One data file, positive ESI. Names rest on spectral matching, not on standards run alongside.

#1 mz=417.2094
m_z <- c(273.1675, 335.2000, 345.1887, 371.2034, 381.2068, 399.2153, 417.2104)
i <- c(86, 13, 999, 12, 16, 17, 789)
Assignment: C18H34NaO9+; most likely C18H34O9 as [M+Na]+. No structure assigned. Class: Carboxylic acids and derivatives. Observed at 16.3 min.
Annotated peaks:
- 417.2104 = C18H34NaO9+ precursor
- 345.1887 = C15H30NaO7+ loss of C3H4O2
- 273.1675 = C12H26NaO5+
Structure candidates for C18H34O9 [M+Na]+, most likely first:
- O=C(O)CCOCCCOCCCOCCCOCCCOCCC(=O)O (in silico), p=0.15
- C=CCOCCOCCOCCOCCOCCOCCOCCC(=O)O, p=0.08
- not listed, p=0.77

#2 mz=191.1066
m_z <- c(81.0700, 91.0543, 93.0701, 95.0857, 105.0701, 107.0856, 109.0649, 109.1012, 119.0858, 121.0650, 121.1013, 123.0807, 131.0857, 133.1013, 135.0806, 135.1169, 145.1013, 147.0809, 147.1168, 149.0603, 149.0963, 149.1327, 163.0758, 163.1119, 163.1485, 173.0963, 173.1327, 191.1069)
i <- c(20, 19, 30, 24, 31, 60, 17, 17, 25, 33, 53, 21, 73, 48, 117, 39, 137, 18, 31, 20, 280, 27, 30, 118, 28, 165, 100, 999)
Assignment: Composition C12H15O2+; not identified further. Observed at 16.3 min.
Annotated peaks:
- 191.1069 = C12H15O2+ precursor
- 173.0963 = C12H13O+ loss of H2O
- 163.1119 = C11H15O+ loss of CO
- 163.0758 = C10H11O2+ loss of C2H4
- 149.0963 = C10H13O+ loss of C2H2O
- 149.0603 = C9H9O2+ loss of C3H6
- 147.1168 = C11H15+ loss of CO2
- 147.0809 = C10H11O+ loss of C2H4O
- 145.1013 = C11H13+ loss of CH2O2
- 135.1169 = C10H15+ loss of C2O2
- 135.0806 = C9H11O+ loss of C3H4O
- 133.1013 = C10H13+ loss of C2H2O2
- 131.0857 = C10H11+ loss of C2H4O2
- 123.0807 = C8H11O+ loss of C4H4O
- 121.1013 = C9H13+ loss of C3H2O2
- 121.0650 = C8H9O+ loss of C4H6O
- 119.0858 = C9H11+ loss of C3H4O2
- 109.1012 = C8H13+ loss of C4H2O2
- 109.0649 = C7H9O+ loss of C5H6O
- 107.0856 = C8H11+ loss of C4H4O2
- 105.0701 = C8H9+ loss of C4H6O2
- 95.0857 = C7H11+ loss of C5H4O2
- 93.0701 = C7H9+ loss of C5H6O2
- 91.0543 = C7H7+
- 81.0700 = C6H9+

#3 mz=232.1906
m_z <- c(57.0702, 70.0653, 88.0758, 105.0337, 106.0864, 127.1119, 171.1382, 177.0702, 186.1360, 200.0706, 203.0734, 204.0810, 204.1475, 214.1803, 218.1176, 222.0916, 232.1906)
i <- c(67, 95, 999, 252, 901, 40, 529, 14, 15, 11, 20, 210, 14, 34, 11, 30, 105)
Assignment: Composition C12H26NO3+; not identified further. Class: Fatty Acyls. Observed at 16.3 min.
Annotated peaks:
- 232.1906 = C12H26NO3+ precursor
- 171.1382 = C10H19O2+ loss of C2H7NO
- 127.1119 = C8H15O+
- 106.0864 = C4H12NO2+
- 88.0758 = C4H10NO+
- 70.0653 = C4H8N+
- 57.0702 = C4H9+

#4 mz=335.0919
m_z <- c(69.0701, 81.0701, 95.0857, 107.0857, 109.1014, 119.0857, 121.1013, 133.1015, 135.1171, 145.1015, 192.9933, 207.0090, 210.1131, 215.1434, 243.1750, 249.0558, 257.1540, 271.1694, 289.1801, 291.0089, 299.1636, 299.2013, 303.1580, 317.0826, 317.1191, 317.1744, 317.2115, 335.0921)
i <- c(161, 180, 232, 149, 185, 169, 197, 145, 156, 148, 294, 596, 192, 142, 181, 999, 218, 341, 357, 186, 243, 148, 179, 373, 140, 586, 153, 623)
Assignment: Composition C15H20NaO5S+; not identified further. Another ion of the same compound would help confirm this. Observed at 16.3 min.
Annotated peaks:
- 335.0921 = C15H20NaO5S+ precursor
- 317.0826 = C15H18NaO4S+ loss of H2O
- 249.0558 = C11H14NaO3S+ loss of C4H6O2
- 207.0090 = C8H8NaO3S+
- 192.9933 = C7H6NaO3S+
- 145.1015 = C11H13+
- 135.1171 = C10H15+
- 133.1015 = C10H13+
- 121.1013 = C9H13+
- 119.0857 = C9H11+
- 109.1014 = C8H13+
- 107.0857 = C8H11+
- 95.0857 = C7H11+
- 81.0701 = C6H9+
- 69.0701 = C5H9+

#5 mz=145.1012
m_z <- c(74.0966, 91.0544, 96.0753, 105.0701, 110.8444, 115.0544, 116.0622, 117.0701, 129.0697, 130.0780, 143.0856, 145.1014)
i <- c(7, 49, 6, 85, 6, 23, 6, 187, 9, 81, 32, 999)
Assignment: Composition C11H13+; not identified further. Observed at 16.3 min.
Annotated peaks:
- 145.1014 = C11H13+ precursor
- 130.0780 = C10H10+•
- 129.0697 = C10H9+ loss of CH4
- 117.0701 = C9H9+ loss of C2H4
- 115.0544 = C9H7+ loss of C2H6
- 105.0701 = C8H9+ loss of C3H4
- 91.0544 = C7H7+ loss of C4H6

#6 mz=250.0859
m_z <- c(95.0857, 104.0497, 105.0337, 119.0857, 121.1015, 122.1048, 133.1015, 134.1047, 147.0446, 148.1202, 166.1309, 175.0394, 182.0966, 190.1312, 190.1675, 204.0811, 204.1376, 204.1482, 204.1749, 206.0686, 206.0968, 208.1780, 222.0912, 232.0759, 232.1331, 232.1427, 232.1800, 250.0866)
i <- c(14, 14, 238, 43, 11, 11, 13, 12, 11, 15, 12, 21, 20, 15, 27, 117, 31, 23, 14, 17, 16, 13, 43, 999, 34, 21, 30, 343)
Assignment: C16H12NO2+; most likely C16H11NO2 as [M+H]+. No structure assigned. Observed at 16.3 min.
Annotated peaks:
- 250.0866 = C16H12NO2+ precursor
- 232.0759 = C16H10NO+ loss of H2O
- 222.0912 = C15H12NO+ loss of CO
- 204.0811 = C15H10N+ loss of CH2O2
- 105.0337 = C7H5O+
Structure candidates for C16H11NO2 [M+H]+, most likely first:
- 2-Cyano-3,3-diphenylacrylic acid, N#CC(C(=O)O)=C(c1ccccc1)c1ccccc1, p=0.40
- not listed, p=0.60

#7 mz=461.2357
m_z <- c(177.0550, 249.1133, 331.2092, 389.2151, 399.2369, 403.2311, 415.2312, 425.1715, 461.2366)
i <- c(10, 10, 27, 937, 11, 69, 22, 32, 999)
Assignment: C20H38NaO10+; most likely C20H38O10 as [M+Na]+. No structure assigned. Class: Carboxylic acids and derivatives. Observed at 16.4 min.
Annotated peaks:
- 461.2366 = C20H38NaO10+ precursor
- 403.2311 = C18H36NaO8+ loss of C2H2O2
- 389.2151 = C17H34NaO8+ loss of C3H4O2
Structure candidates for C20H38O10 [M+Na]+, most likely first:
- CC(COC(C)COC(C)COC(C)COC(C)COC(C)C(=O)O)OCC(=O)O (in silico), p=0.12
- C=CCOCCOCCOCCOCCOCCOCCOCCOCCC(=O)O, p=0.07
- not listed, p=0.81

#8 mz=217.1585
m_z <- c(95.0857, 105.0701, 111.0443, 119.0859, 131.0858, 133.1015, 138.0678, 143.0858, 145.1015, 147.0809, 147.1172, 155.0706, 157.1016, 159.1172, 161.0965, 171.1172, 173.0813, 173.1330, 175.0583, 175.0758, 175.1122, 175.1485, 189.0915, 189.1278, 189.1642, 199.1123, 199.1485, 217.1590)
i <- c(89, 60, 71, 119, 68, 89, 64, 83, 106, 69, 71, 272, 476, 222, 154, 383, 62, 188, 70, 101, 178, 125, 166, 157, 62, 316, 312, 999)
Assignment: Composition C15H21O+; not identified further. Observed at 16.4 min.
Annotated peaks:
- 217.1590 = C15H21O+ precursor
- 199.1485 = C15H19+ loss of H2O
- 189.1642 = C14H21+ loss of CO
- 189.1278 = C13H17O+ loss of C2H4
- 175.1485 = C13H19+ loss of C2H2O
- 175.1122 = C12H15O+ loss of C3H6
- 173.1330 = C13H17+ loss of C2H4O
- 171.1172 = C13H15+ loss of C2H6O
- 161.0965 = C11H13O+ loss of C4H8
- 159.1172 = C12H15+ loss of C3H6O
- 157.1016 = C12H13+ loss of C3H8O
- 147.1172 = C11H15+ loss of C4H6O
- 147.0809 = C10H11O+ loss of C5H10
- 145.1015 = C11H13+ loss of C4H8O
- 143.0858 = C11H11+ loss of C4H10O
- 133.1015 = C10H13+ loss of C5H8O
- 131.0858 = C10H11+ loss of C5H10O
- 119.0859 = C9H11+ loss of C6H10O
- 105.0701 = C8H9+
- 95.0857 = C7H11+

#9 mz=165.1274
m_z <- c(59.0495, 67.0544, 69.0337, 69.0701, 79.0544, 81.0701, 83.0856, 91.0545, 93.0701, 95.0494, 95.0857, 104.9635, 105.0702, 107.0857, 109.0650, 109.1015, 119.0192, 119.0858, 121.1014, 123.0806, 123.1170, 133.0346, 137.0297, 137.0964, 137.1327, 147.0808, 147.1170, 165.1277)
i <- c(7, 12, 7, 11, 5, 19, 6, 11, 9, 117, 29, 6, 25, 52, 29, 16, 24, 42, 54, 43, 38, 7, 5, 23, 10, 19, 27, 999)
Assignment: Composition C11H17O+; not identified further. Observed at 16.4 min.
Annotated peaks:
- 165.1277 = C11H17O+ precursor
- 147.1170 = C11H15+ loss of H2O
- 137.1327 = C10H17+ loss of CO
- 137.0964 = C9H13O+ loss of C2H4
- 123.1170 = C9H15+ loss of C2H2O
- 123.0806 = C8H11O+ loss of C3H6
- 121.1014 = C9H13+ loss of C2H4O
- 119.0858 = C9H11+ loss of C2H6O
- 109.1015 = C8H13+ loss of C3H4O
- 109.0650 = C7H9O+ loss of C4H8
- 107.0857 = C8H11+ loss of C3H6O
- 105.0702 = C8H9+ loss of C3H8O
- 95.0857 = C7H11+ loss of C4H6O
- 95.0494 = C6H7O+ loss of C5H10
- 93.0701 = C7H9+ loss of C4H8O
- 91.0545 = C7H7+ loss of C4H10O
- 83.0856 = C6H11+ loss of C5H6O
- 81.0701 = C6H9+ loss of C5H8O
- 79.0544 = C6H7+ loss of C5H10O
- 69.0701 = C5H9+ loss of C6H8O
- 69.0337 = C4H5O+ loss of C7H12
- 67.0544 = C5H7+ loss of C6H10O
- 59.0495 = C3H7O+

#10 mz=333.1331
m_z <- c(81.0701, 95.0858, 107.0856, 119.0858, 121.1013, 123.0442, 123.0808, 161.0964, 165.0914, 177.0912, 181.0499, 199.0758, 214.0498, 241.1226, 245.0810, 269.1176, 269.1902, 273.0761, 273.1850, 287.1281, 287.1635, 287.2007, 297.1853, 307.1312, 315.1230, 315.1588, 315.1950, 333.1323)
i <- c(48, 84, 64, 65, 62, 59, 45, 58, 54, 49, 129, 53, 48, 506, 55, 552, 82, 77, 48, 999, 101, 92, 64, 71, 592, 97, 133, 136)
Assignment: C18H21O6+; most likely C18H20O6 as [M+H]+. No structure assigned. Observed at 16.5 min.
Annotated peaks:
- 333.1323 = C18H21O6+ precursor
- 315.1230 = C18H19O5+ loss of H2O
- 287.1281 = C17H19O4+ loss of CH2O2
- 273.0761 = C15H13O5+ loss of C3H8O
- 269.1176 = C17H17O3+ loss of CH2O2 + H2O
- 245.0810 = C14H13O4+ loss of C4H8O2
- 241.1226 = C16H17O2+ loss of C2H4O4
- 199.0758 = C13H11O2+
- 181.0499 = C9H9O4+
- 177.0912 = C11H13O2+
- 165.0914 = C10H13O2+
- 161.0964 = C11H13O+
- 123.0808 = C8H11O+
- 123.0442 = C7H7O2+
- 121.1013 = C9H13+
- 119.0858 = C9H11+
- 107.0856 = C8H11+
- 95.0858 = C7H11+
- 81.0701 = C6H9+
Structure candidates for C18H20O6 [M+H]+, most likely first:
- CC1(C)Oc2cc(CC(=O)O)cc(O)c2C2C=C(C(=O)O)CCC21, p=0.23
- not listed, p=0.77

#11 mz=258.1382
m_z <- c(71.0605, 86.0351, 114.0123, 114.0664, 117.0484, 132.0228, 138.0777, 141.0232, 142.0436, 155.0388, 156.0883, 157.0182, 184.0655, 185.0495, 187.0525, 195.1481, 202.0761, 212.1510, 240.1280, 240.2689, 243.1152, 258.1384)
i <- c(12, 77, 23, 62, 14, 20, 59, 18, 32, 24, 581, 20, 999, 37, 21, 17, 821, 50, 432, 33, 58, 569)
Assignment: Level 2: Terbutrynesulfoxide | C10H19N5OS | [M+H]+ | CCNc1nc(NC(C)(C)C)nc(S(C)=O)n1 No standard was run, so an isomer is possible. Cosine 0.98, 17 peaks. Observed at 16.5 min.
Annotated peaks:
- 258.1384 = C10H20N5OS+ precursor
- 240.1280 = C10H18N5S+ loss of H2O
- 212.1510 = C9H18N5O+ loss of CH2S
- 202.0761 = C6H12N5OS+ (*Nc1nc(NCC)nc(S(C)=O)n1)
- 185.0495 = C6H9N4OS+ (*c1nc(NCC)nc(S(C)=O)n1)
- 184.0655 = C6H10N5S+ loss of C4H10O
- 157.0182 = C4H5N4OS+
- 156.0883 = C5H10N5O+
- 155.0388 = C5H7N4S+
- 142.0436 = C5H8N3S+
- 141.0232 = C4H5N4S+
- 138.0777 = C5H8N5+
- 132.0228 = C3H6N3OS+
- 114.0664 = C4H8N3O+

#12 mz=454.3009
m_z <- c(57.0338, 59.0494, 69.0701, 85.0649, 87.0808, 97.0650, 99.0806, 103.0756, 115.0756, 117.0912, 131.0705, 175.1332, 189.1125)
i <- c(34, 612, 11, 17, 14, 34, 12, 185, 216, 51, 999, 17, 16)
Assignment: Best ion formula, uncertain: C21H44NO9+. Observed at 16.5 min.
Annotated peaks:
- 131.0705 = C6H11O3+
- 117.0912 = C6H13O2+
- 115.0756 = C6H11O2+
- 103.0756 = C5H11O2+
- 59.0494 = C3H7O+

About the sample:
MS platform: Q Exactive HF
Preparation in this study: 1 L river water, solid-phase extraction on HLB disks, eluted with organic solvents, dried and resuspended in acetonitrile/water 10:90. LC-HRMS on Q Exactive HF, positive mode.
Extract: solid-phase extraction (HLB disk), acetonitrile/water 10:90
Method: LC-HRMS Q Exactive HF, positive mode
Setting: river, Luxembourg monitoring
Material: river surface water
Study: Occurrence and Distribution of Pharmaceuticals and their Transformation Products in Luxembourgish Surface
